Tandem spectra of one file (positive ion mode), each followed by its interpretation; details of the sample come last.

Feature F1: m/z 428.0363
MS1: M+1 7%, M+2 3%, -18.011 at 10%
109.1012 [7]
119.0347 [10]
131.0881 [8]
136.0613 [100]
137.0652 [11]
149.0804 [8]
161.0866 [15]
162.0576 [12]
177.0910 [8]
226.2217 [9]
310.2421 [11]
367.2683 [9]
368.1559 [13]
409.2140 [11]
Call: The ion is C10H16N5O10P2+. Retention time: 693 s. Energy setting: 15.

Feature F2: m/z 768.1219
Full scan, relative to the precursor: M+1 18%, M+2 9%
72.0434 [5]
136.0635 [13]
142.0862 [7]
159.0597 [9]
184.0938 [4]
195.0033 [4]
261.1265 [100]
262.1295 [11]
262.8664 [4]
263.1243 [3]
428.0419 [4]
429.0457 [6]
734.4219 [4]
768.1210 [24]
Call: [M+H]+ of C21H36N7O16P3S: Coenzyme a, CC(C)(COP(=O)(O)OP(=O)(O)OCC1OC(n2cnc3c(N)ncnc32)C(O)C1OP(=O)(O)O)C(O)C(=O)NCCC(=O)NCCS, or an isomer much like it. Class: Purine nucleotides. Retention time: 700 s. Energy setting: 15.
Structure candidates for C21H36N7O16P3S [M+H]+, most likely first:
Coenzyme a, CC(C)(COP(=O)(O)OP(=O)(O)OCC1OC(n2cnc3c(N)ncnc32)C(O)C1OP(=O)(O)O)C(O)C(=O)NCCC(=O)NCCS, p=0.49
something else, p=0.51
Peak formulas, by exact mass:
72.0434 = C3H6NO+
159.0597 = C6H11N2OS+
768.1210 = C21H37N7O16P3S+ precursor

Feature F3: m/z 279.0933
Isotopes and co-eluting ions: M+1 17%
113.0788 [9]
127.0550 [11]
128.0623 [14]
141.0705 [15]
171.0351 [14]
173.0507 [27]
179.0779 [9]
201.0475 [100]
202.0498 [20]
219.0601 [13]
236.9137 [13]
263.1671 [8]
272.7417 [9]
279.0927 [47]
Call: C18H15OP, seen as [M+H]+; assigned to Triphenylphosphine oxide, O=P(c1ccccc1)(c1ccccc1)c1ccccc1. Retention time: 695 s. Energy setting: 15.
Structure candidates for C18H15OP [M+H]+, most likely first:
Triphenylphosphine oxide, O=P(c1ccccc1)(c1ccccc1)c1ccccc1, p=0.98
something else, p=0.02
Peak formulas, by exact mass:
201.0475 = C12H10OP+ from *P(=O)(c1ccccc1)c1ccccc1
279.0927 = C18H16OP+ precursor

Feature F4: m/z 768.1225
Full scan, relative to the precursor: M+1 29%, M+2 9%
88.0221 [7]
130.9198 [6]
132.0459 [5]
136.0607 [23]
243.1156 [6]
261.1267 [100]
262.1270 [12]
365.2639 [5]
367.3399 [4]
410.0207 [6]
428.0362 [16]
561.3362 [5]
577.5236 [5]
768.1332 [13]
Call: [M+H]+ of C21H36N7O16P3S: Coenzyme a, CC(C)(COP(=O)(O)OP(=O)(O)OCC1OC(n2cnc3c(N)ncnc32)C(O)C1OP(=O)(O)O)C(O)C(=O)NCCC(=O)NCCS, or an isomer much like it. Retention time: 710 s. Energy setting: 15.
Structure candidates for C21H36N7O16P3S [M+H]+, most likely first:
Coenzyme a, CC(C)(COP(=O)(O)OP(=O)(O)OCC1OC(n2cnc3c(N)ncnc32)C(O)C1OP(=O)(O)O)C(O)C(=O)NCCC(=O)NCCS, p=0.48
something else, p=0.52
Peak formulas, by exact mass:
88.0221 = C3H6NS+

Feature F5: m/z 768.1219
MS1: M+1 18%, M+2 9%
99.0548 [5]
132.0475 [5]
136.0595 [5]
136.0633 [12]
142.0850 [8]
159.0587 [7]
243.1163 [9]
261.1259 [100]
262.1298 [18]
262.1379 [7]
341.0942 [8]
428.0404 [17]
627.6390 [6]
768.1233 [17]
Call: [M+H]+ of C21H36N7O16P3S: Coenzyme a, CC(C)(COP(=O)(O)OP(=O)(O)OCC1OC(n2cnc3c(N)ncnc32)C(O)C1OP(=O)(O)O)C(O)C(=O)NCCC(=O)NCCS, or an isomer much like it. Class: Purine nucleotides. Retention time: 699 s. Energy setting: 15.
Structure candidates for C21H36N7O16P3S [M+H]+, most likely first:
Coenzyme a, CC(C)(COP(=O)(O)OP(=O)(O)OCC1OC(n2cnc3c(N)ncnc32)C(O)C1OP(=O)(O)O)C(O)C(=O)NCCC(=O)NCCS, p=0.48
something else, p=0.52
Peak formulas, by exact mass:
99.0548 = C4H7N2O+
132.0475 = C5H10NOS+
159.0587 = C6H11N2OS+
768.1233 = C21H37N7O16P3S+ precursor

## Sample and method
Acquired on: Waters SYNAPT G2-S
